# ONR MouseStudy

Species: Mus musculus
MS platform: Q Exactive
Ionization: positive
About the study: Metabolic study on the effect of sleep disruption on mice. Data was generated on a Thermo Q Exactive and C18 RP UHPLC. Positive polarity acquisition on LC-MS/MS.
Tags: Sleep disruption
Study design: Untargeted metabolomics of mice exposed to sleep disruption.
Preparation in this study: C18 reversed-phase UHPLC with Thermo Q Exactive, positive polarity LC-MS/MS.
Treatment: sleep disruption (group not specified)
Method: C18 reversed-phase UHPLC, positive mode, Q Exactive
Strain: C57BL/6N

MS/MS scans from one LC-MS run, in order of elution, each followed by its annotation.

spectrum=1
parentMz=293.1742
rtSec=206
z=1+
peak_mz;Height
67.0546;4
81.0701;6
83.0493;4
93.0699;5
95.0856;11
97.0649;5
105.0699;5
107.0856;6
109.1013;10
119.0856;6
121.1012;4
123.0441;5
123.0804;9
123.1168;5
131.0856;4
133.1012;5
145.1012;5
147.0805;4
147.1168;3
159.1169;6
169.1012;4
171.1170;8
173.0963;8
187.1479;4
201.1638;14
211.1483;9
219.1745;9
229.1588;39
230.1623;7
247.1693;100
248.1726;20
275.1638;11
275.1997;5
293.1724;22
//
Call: Fragment formulas: 247.1693 C16H23O2+, 229.1588 C16H21O+, 201.1638 C15H21+, 95.0856 C7H11+. Level 3: related to the [M+H]+ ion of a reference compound, CC(C(=O)O)=C1CCC2(C)CCC(O)C(C)C2C1=O, with +C2H2 (+26.0157 Da). That gives C17H24O4 ([M+H]+). Most simply C2H2 more (two carbons and a double bond), position undetermined. The formula is firmer than the structure.

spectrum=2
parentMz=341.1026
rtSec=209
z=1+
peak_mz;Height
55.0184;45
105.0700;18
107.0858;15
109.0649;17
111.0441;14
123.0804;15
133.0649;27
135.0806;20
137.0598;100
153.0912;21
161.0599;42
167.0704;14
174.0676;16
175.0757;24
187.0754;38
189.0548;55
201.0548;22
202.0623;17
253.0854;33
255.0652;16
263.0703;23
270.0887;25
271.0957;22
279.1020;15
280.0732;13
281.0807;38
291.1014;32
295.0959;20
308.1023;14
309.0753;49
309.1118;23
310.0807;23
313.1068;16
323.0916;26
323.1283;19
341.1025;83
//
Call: Ion formula C19H17O6+; adduct and structure open.

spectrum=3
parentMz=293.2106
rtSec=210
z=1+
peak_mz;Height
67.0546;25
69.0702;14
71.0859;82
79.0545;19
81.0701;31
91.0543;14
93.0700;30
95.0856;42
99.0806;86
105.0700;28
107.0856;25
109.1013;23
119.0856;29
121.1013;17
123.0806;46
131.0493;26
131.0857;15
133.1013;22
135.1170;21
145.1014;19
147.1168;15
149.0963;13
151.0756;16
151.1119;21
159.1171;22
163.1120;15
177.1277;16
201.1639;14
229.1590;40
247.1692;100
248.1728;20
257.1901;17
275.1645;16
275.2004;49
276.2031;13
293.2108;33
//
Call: Peaks explained: 275.2004 C18H27O2+, 247.1692 C16H23O2+, 99.0806 C6H11O+, 71.0859 C5H11+. Ion formula C18H29O3+; adduct and structure open.

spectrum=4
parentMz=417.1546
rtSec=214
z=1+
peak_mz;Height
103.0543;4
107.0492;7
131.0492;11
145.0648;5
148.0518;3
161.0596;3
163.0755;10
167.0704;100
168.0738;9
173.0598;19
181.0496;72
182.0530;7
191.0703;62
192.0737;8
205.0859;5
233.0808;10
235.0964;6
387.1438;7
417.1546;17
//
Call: Assigned ions: 191.0703 C11H11O3+, 181.0496 C9H9O4+, 173.0598 C11H9O2+, 167.0704 C9H11O3+. Ion formula C22H25O8+; adduct and structure open. Likely class: Furanoid lignans.

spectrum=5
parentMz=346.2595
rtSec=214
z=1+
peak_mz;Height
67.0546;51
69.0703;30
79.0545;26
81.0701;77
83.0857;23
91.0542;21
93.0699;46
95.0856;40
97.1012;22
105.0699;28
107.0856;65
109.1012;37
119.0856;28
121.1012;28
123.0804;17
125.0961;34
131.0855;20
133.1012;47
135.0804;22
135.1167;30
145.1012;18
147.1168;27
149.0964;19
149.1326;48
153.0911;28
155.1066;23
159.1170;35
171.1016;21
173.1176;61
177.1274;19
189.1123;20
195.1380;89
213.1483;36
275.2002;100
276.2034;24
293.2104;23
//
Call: Assigned ions: 275.2002 C18H27O2+, 107.0856 C8H11+, 81.0701 C6H9+. Likely formula C18H32O5 ([M+NH4]+, ion C18H36NO5+).
